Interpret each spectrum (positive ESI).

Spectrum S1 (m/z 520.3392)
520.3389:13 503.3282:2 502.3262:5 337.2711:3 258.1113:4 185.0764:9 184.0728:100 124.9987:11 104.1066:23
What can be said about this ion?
lysophosphatidylcholine; LPC 18:2; C26H50NO7P; [M+H]+. Retention time: 530 s.
Peak formulas, by exact mass: 104.1066 = C5H14NO+ | 124.9987 = C2H6O4P+ | 184.0728 = C5H15NO4P+ | 502.3262 = C26H49NO6P+ (H2O lost) | 520.3389 = precursor

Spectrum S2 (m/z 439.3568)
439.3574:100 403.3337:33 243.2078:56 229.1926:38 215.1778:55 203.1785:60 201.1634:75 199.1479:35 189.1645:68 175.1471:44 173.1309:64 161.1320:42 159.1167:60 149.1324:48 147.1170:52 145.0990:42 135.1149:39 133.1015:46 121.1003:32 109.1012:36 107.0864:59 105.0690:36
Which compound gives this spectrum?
Composition C30H47O2+; not identified further. Retention time: 541 s.
Peak formulas, by exact mass: 105.0690 = C8H9+ | 109.1012 = C8H13+ | 121.1003 = C9H13+ | 133.1015 = C10H13+ | 147.1170 = C11H15+ | 149.1324 = C11H17+ | 159.1167 = C12H15+ | 161.1320 = C12H17+ | 173.1309 = C13H17+ | 175.1471 = C13H19+ | 189.1645 = C14H21+ | 199.1479 = C15H19+ | 201.1634 = C15H21+ | 203.1785 = C15H23+ | 215.1778 = C16H23+ | 403.3337 = C30H43+ (2 H2O lost) | 439.3574 = precursor

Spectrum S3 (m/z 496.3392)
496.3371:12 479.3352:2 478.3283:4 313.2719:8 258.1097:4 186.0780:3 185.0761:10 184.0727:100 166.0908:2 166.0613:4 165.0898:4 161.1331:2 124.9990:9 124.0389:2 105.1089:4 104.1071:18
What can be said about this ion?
LPC 16:0, C24H50NO7P, [M+H]+; lysophosphatidylcholine by its class-specific fragments. Retention time: 549 s.
Peak formulas, by exact mass: 104.1071 = C5H14NO+ | 124.9990 = C2H6O4P+ | 184.0727 = C5H15NO4P+ | 313.2719 = C19H37O3+ | 478.3283 = C24H49NO6P+ (H2O lost) | 496.3371 = precursor

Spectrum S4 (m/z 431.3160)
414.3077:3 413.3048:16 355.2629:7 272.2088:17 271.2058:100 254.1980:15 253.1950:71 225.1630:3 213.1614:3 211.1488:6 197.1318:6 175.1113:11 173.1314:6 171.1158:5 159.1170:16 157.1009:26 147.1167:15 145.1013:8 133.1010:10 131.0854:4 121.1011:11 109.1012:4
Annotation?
Composition C27H43O4+; not identified further. Likely class: Steroids and steroid derivatives. Retention time: 563 s.
Peak formulas, by exact mass: 109.1012 = C8H13+ | 121.1011 = C9H13+ | 133.1010 = C10H13+ | 145.1013 = C11H13+ | 147.1167 = C11H15+ | 157.1009 = C12H13+ | 159.1170 = C12H15+ | 171.1158 = C13H15+ | 173.1314 = C13H17+ | 175.1113 = C12H15O+ | 197.1318 = C15H17+ | 211.1488 = C16H19+ | 253.1950 = C19H25+ | 271.2058 = C19H27O+ | 355.2629 = C24H35O2+ (C3H8O2 lost) | 413.3048 = C27H41O3+ (H2O lost)

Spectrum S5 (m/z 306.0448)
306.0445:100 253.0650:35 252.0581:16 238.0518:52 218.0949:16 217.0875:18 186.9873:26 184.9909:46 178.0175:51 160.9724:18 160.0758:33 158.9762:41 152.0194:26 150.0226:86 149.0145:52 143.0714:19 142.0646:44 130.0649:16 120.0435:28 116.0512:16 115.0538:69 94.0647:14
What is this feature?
Likely formula C16H13Cl2NO ([M+H]+, ion C16H14Cl2NO+). Retention time: 568 s.
Peak formulas, by exact mass: 94.0647 = C6H8N+ | 115.0538 = C9H7+ | 120.0435 = C7H6NO+ | 130.0649 = C9H8N+ | 142.0646 = C10H8N+ | 143.0714 = C10H9N+• | 149.0145 = C9H6Cl+ | 150.0226 = C9H7Cl+• | 158.9762 = C7H5Cl2+ | 160.0758 = C10H10NO+ | 184.9909 = C9H7Cl2+ | 218.0949 = C16H12N+ (H2Cl2O lost) | 252.0581 = C16H11ClN+ (H3ClO lost) | 253.0650 = C16H12ClN+• | 306.0445 = precursor
Ranked candidates for C16H13Cl2NO [M+H]+: ON=C1CCC(c2ccc(Cl)c(Cl)c2)c2ccccc21: 0.30 | O=C1CCC(c2ccc(Cl)c(Cl)c2)c2ccccc2N1: 0.04 | other: 0.66

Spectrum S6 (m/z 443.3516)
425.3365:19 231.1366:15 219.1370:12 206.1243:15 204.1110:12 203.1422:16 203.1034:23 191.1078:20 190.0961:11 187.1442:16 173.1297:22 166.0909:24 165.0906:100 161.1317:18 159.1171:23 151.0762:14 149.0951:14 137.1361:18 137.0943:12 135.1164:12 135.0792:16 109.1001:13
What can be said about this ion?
Composition C29H47O3+; not identified further. Retention time: 570 s.
Peak formulas, by exact mass: 109.1001 = C8H13+ | 135.0792 = C9H11O+ | 135.1164 = C10H15+ | 149.0951 = C10H13O+ | 159.1171 = C12H15+ | 161.1317 = C12H17+ | 165.0906 = C10H13O2+ | 203.1422 = C14H19O+ | 219.1370 = C14H19O2+ | 231.1366 = C15H19O2+

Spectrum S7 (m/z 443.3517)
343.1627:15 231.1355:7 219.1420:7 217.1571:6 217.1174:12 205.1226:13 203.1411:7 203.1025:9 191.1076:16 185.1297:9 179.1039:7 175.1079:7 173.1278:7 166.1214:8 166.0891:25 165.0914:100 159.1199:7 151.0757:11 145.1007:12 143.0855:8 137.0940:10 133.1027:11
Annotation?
Composition C29H47O3+; not identified further. Likely class: Prenol lipids. Retention time: 571 s.
Peak formulas, by exact mass: 143.0855 = C11H11+ | 145.1007 = C11H13+ | 151.0757 = C9H11O2+ | 165.0914 = C10H13O2+ | 203.1411 = C14H19O+ | 205.1226 = C13H17O2+ | 217.1571 = C15H21O+
Ranked candidates for C29H48O4 [M+H-H2O]+: 13'-carboxy-alpha-tocopherol, Cc1c(C)c2c(c(C)c1O)CCC(C)(CCCC(C)CCCC(C)CCCC(C)C(=O)O)O2: 0.14 | other: 0.86

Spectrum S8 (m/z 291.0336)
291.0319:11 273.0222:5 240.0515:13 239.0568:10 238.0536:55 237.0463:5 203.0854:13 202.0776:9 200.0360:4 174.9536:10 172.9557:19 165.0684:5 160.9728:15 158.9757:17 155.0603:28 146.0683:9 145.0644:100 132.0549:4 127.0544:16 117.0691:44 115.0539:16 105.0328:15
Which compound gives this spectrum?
Likely formula C16H12Cl2O ([M+H]+, ion C16H13Cl2O+). Retention time: 578 s.
Peak formulas, by exact mass: 105.0328 = C7H5O+ | 115.0539 = C9H7+ | 117.0691 = C9H9+ | 127.0544 = C10H7+ | 145.0644 = C10H9O+ | 158.9757 = C7H5Cl2+ | 165.0684 = C13H9+ | 172.9557 = C7H3Cl2O+ | 203.0854 = C16H11+ (H2Cl2O lost) | 237.0463 = C16H10Cl+ (H3ClO lost) | 238.0536 = C16H11Cl+• | 273.0222 = C16H11Cl2+ (H2O lost) | 291.0319 = precursor
Ranked candidates for C16H12Cl2O [M+H]+: 4-(3,4-dichlorophenyl)-3,4-dihydro-2H-naphthalen-1-one, O=C1CCC(c2ccc(Cl)c(Cl)c2)c2ccccc21: 0.49 | 4-(2,4-dichlorophenyl)-3,4-dihydro-2H-naphthalen-1-one, O=C1CCC(c2ccc(Cl)cc2Cl)c2ccccc21: 0.08 | 4-(2,3-dichlorophenyl)-3,4-dihydro-2H-naphthalen-1-one, O=C1CCC(c2cccc(Cl)c2Cl)c2ccccc21: 0.03 | other: 0.40

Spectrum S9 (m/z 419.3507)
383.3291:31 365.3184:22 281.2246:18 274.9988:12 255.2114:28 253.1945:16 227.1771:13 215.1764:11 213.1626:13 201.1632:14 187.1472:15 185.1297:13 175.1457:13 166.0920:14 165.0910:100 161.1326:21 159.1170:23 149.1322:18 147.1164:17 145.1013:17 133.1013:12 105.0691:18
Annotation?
Composition C27H47O3+; not identified further. Likely class: Steroids and steroid derivatives. Retention time: 580 s.
Peak formulas, by exact mass: 105.0691 = C8H9+ | 133.1013 = C10H13+ | 145.1013 = C11H13+ | 147.1164 = C11H15+ | 149.1322 = C11H17+ | 159.1170 = C12H15+ | 161.1326 = C12H17+ | 165.0910 = C10H13O2+ | 187.1472 = C14H19+ | 201.1632 = C15H21+ | 213.1626 = C16H21+ | 227.1771 = C17H23+ | 365.3184 = C27H41+ (3 H2O lost) | 383.3291 = C27H43O+ (2 H2O lost)

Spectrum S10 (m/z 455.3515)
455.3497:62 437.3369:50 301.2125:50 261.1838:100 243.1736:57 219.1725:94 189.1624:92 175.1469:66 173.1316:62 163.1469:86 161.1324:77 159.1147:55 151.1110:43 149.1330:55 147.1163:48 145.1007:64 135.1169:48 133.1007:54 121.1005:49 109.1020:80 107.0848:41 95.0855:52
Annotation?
Composition C30H47O3+; not identified further. Retention time: 587 s.
Peak formulas, by exact mass: 95.0855 = C7H11+ | 107.0848 = C8H11+ | 121.1005 = C9H13+ | 133.1007 = C10H13+ | 135.1169 = C10H15+ | 145.1007 = C11H13+ | 147.1163 = C11H15+ | 149.1330 = C11H17+ | 151.1110 = C10H15O+ | 161.1324 = C12H17+ | 163.1469 = C12H19+ | 173.1316 = C13H17+ | 175.1469 = C13H19+ | 189.1624 = C14H21+ | 219.1725 = C15H23O+ | 243.1736 = C17H23O+ | 261.1838 = C17H25O2+ | 437.3369 = C30H45O2+ (H2O lost) | 455.3497 = precursor

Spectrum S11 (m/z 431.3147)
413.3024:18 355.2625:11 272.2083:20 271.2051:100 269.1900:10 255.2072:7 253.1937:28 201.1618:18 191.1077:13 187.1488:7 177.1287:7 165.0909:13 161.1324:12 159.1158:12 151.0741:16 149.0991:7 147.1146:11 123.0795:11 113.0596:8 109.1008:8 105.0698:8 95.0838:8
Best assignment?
Likely formula C27H42O4 ([M+H]+, ion C27H43O4+). Retention time: 609 s.
Peak formulas, by exact mass: 105.0698 = C8H9+ | 109.1008 = C8H13+ | 113.0596 = C6H9O2+ | 123.0795 = C8H11O+ | 151.0741 = C9H11O2+ | 159.1158 = C12H15+ | 161.1324 = C12H17+ | 165.0909 = C10H13O2+ | 187.1488 = C14H19+ | 201.1618 = C15H21+ | 253.1937 = C19H25+ | 269.1900 = C19H25O+ | 271.2051 = C19H27O+ | 355.2625 = C24H35O2+ (C3H8O2 lost) | 413.3024 = C27H41O3+ (H2O lost)
Ranked candidates: Nuatigenin, CC1C2C(CC3C4CC=C5CC(O)CCC5(C)C4CCC32C)OC12CCC(C)(CO)O2 as [M+H]+: 0.06 | 1beta-Hydroxycrabbogenin, C=C1CCC2(OC1)OC1CC3C4CCC5CC(O)CC(O)C5(C)C4CCC3(C)C1C2C as [M+H]+: 0.04 | CC1C2C(CC3C4CCC5CC(O)CC(O)C5(C)C4CCC32C)OC12CCC(C)(O)CO2 as [M+H-H2O]+: 0.04 | Isonuatigenin, CC1C2C(CC3C4CC=C5CC(O)CCC5(C)C4CCC32C)OC12CCC(C)(O)CO2 as [M+H]+: 0.03 | other: 0.83

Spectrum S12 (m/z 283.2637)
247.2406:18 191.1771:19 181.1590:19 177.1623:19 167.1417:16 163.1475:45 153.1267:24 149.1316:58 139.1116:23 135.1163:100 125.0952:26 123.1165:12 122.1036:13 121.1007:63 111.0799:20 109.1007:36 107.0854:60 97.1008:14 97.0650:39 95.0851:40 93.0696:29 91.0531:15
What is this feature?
Composition C18H35O2+; not identified further. Retention time: 616 s.
Peak formulas, by exact mass: 91.0531 = C7H7+ | 93.0696 = C7H9+ | 95.0851 = C7H11+ | 97.0650 = C6H9O+ | 97.1008 = C7H13+ | 107.0854 = C8H11+ | 109.1007 = C8H13+ | 111.0799 = C7H11O+ | 121.1007 = C9H13+ | 123.1165 = C9H15+ | 125.0952 = C8H13O+ | 135.1163 = C10H15+ | 139.1116 = C9H15O+ | 149.1316 = C11H17+ | 153.1267 = C10H17O+ | 167.1417 = C11H19O+ | 181.1590 = C12H21O+ | 247.2406 = C18H31+ (2 H2O lost)

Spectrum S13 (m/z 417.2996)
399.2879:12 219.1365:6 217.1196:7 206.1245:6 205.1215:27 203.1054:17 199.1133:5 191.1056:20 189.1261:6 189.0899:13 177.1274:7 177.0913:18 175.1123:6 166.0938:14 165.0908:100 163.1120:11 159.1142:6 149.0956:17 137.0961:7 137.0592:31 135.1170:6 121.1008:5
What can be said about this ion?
Composition C26H41O4+; not identified further. Retention time: 623 s.
Peak formulas, by exact mass: 121.1008 = C9H13+ | 135.1170 = C10H15+ | 137.0592 = C8H9O2+ | 137.0961 = C9H13O+ | 149.0956 = C10H13O+ | 163.1120 = C11H15O+ | 165.0908 = C10H13O2+ | 175.1123 = C12H15O+ | 177.0913 = C11H13O2+ | 177.1274 = C12H17O+ | 189.0899 = C12H13O2+ | 189.1261 = C13H17O+ | 191.1056 = C12H15O2+ | 203.1054 = C13H15O2+ | 205.1215 = C13H17O2+ | 219.1365 = C14H19O2+ | 399.2879 = C26H39O3+ (H2O lost)

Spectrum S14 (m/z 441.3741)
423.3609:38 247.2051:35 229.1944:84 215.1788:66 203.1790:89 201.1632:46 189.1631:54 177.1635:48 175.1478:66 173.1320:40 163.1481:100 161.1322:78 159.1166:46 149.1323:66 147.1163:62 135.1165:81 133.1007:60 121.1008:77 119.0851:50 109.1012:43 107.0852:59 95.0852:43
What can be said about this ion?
Soyaspongenol C, C30H48O2, [M+H]+, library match (level 2). SMILES CC1(C)C=CC2(C)CCC3(C)C(=CCC4C5(C)CCC(O)C(C)(CO)C5CCC43C)C2C1. Retention time: 627 s.
Peak formulas, by exact mass: 95.0852 = C7H11+ | 107.0852 = C8H11+ | 109.1012 = C8H13+ | 119.0851 = C9H11+ | 121.1008 = C9H13+ | 133.1007 = C10H13+ | 135.1165 = C10H15+ | 147.1163 = C11H15+ | 149.1323 = C11H17+ | 159.1166 = C12H15+ | 161.1322 = C12H17+ | 163.1481 = C12H19+ | 173.1320 = C13H17+ | 175.1478 = C13H19+ | 177.1635 = C13H21+ | 189.1631 = C14H21+ | 201.1632 = C15H21+ | 203.1790 = C15H23+ | 215.1788 = C16H23+ | 229.1944 = C17H25+ | 247.2051 = C17H27O+ | 423.3609 = C30H47O+ (H2O lost)

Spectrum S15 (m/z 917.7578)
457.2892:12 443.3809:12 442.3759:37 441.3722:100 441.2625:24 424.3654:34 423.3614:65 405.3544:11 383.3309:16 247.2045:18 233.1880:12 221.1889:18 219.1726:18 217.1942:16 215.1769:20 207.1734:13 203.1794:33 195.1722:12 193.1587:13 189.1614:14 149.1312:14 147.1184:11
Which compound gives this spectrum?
Composition C60H101O6+; not identified further. Retention time: 629 s.
Peak formulas, by exact mass: 149.1312 = C11H17+ | 193.1587 = C13H21O+ | 203.1794 = C15H23+ | 207.1734 = C14H23O+ | 217.1942 = C16H25+ | 219.1726 = C15H23O+ | 221.1889 = C15H25O+ | 233.1880 = C16H25O+ | 247.2045 = C17H27O+ | 383.3309 = C27H43O+ | 405.3544 = C23H49O5+ | 423.3614 = C30H47O+ | 441.2625 = C27H37O5+ | 441.3722 = C30H49O2+ | 457.2892 = C35H37+

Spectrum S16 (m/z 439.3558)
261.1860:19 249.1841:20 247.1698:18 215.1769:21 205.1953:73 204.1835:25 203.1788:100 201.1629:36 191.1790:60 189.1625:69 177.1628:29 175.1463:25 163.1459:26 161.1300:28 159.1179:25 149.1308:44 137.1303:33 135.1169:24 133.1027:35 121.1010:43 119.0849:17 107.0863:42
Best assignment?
Composition C30H47O2+; not identified further. Likely class: Prenol lipids. Retention time: 688 s.
Peak formulas, by exact mass: 107.0863 = C8H11+ | 119.0849 = C9H11+ | 121.1010 = C9H13+ | 135.1169 = C10H15+ | 177.1628 = C13H21+ | 189.1625 = C14H21+ | 191.1790 = C14H23+ | 201.1629 = C15H21+ | 203.1788 = C15H23+ | 205.1953 = C15H25+ | 247.1698 = C16H23O2+ | 249.1841 = C16H25O2+

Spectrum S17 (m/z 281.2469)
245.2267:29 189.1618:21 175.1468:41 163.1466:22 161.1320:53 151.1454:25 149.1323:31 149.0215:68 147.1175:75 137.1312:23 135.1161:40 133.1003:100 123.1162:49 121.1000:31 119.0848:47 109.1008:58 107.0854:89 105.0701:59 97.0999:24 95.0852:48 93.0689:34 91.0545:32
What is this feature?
Composition C18H33O2+; not identified further. Retention time: 710 s.
Peak formulas, by exact mass: 91.0545 = C7H7+ | 93.0689 = C7H9+ | 95.0852 = C7H11+ | 97.0999 = C7H13+ | 105.0701 = C8H9+ | 107.0854 = C8H11+ | 109.1008 = C8H13+ | 119.0848 = C9H11+ | 121.1000 = C9H13+ | 123.1162 = C9H15+ | 133.1003 = C10H13+ | 135.1161 = C10H15+ | 137.1312 = C10H17+ | 147.1175 = C11H15+ | 149.1323 = C11H17+ | 163.1466 = C12H19+ | 245.2267 = C18H29+ (2 H2O lost)

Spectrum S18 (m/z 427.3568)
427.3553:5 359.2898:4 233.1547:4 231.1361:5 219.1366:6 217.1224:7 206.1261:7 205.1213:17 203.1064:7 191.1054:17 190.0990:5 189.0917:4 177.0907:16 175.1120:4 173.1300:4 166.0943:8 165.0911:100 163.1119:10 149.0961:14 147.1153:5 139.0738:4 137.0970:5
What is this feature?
Composition C29H47O2+; not identified further. Likely class: Prenol lipids. Retention time: 725 s.
Peak formulas, by exact mass: 147.1153 = C11H15+ | 149.0961 = C10H13O+ | 163.1119 = C11H15O+ | 165.0911 = C10H13O2+ | 177.0907 = C11H13O2+ | 189.0917 = C12H13O2+ | 191.1054 = C12H15O2+ | 203.1064 = C13H15O2+ | 205.1213 = C13H17O2+ | 217.1224 = C14H17O2+ | 219.1366 = C14H19O2+ | 231.1361 = C15H19O2+ | 427.3553 = precursor
Ranked candidates for C29H46O2 [M+H]+: CC(C)=CCCC(C)=CCCC(C)CCCC1(C)CCc2c(C)c(O)c(C)c(C)c2O1: 0.48 | other: 0.52

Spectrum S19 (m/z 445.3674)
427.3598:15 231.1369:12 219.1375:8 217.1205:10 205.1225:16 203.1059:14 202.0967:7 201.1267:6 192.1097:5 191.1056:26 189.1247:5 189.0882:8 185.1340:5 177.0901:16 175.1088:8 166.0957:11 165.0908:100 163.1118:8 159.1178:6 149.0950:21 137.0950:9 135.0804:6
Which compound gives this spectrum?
Composition C29H49O3+; not identified further. Retention time: 726 s.
Peak formulas, by exact mass: 135.0804 = C9H11O+ | 137.0950 = C9H13O+ | 149.0950 = C10H13O+ | 163.1118 = C11H15O+ | 165.0908 = C10H13O2+ | 177.0901 = C11H13O2+ | 191.1056 = C12H15O2+ | 201.1267 = C14H17O+ | 203.1059 = C13H15O2+ | 205.1225 = C13H17O2+ | 217.1205 = C14H17O2+ | 219.1375 = C14H19O2+ | 231.1369 = C15H19O2+
Ranked candidates for C29H48O3 [M+H]+: Cc1c(C)c2c(c(C)c1O)CC(=O)C(C)(CCCC(C)CCCC(C)CCCC(C)C)O2: 0.07 | Cc1c(C)c2c(c(C)c1O)CCC(C)(CCCC(C)CCCC(C)CCCC(C)C=O)O2 (in silico): 0.05 | other: 0.88

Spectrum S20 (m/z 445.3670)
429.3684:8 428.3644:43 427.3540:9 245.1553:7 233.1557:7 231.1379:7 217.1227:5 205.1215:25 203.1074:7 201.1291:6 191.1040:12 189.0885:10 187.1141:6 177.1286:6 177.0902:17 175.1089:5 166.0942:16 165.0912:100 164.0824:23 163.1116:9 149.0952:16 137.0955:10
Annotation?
Composition C29H49O3+; not identified further. Retention time: 784 s.
Peak formulas, by exact mass: 137.0955 = C9H13O+ | 149.0952 = C10H13O+ | 163.1116 = C11H15O+ | 164.0824 = C10H12O2+• | 165.0912 = C10H13O2+ | 177.0902 = C11H13O2+ | 203.1074 = C13H15O2+ | 205.1215 = C13H17O2+ | 217.1227 = C14H17O2+ | 231.1379 = C15H19O2+ | 427.3540 = C29H47O2+ (H2O lost) | 428.3644 = C29H48O2+•

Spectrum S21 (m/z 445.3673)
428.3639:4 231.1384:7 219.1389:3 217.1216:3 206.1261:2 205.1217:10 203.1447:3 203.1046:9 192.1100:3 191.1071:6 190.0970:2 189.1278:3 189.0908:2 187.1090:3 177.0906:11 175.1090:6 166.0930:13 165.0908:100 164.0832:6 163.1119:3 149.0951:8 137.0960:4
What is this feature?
Composition C29H49O3+; not identified further. Likely class: Prenol lipids. Retention time: 791 s.
Peak formulas, by exact mass: 137.0960 = C9H13O+ | 149.0951 = C10H13O+ | 165.0908 = C10H13O2+ | 177.0906 = C11H13O2+ | 191.1071 = C12H15O2+ | 203.1046 = C13H15O2+ | 205.1217 = C13H17O2+ | 231.1384 = C15H19O2+

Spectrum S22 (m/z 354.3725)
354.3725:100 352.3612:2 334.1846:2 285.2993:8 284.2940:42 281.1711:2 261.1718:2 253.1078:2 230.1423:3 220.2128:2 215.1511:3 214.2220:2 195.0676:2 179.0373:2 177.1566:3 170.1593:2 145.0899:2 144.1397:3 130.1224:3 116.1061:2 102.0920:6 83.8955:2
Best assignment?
Likely formula C23H47NO ([M+H]+, ion C23H48NO+). Likely class: Fatty Acyls. Retention time: 829 s.
Peak formulas, by exact mass: 102.0920 = C5H12NO+ | 116.1061 = C6H14NO+ | 130.1224 = C7H16NO+ | 284.2940 = C18H38NO+ (C5H10 lost) | 354.3725 = precursor
Ranked candidates for C23H47NO [M+H]+: N-(3-methylbutyl)octadecanamide, CCCCCCCCCCCCCCCCCC(=O)NCCC(C)C: 0.07 | amylamine-C18:0, CCCCCCCCCCCCCCCCCC(=O)NCCCCC: 0.07 | other: 0.86

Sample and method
Organisms in the study include: Homo sapiens, Rattus norvegicus
MS platform: maXis
Preparation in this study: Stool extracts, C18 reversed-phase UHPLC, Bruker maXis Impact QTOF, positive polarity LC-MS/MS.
Run details: method: C18 RP-UHPLC, positive mode, Bruker maXis Impact; material: stool
Project: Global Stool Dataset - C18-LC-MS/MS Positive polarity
Keywords: Stool
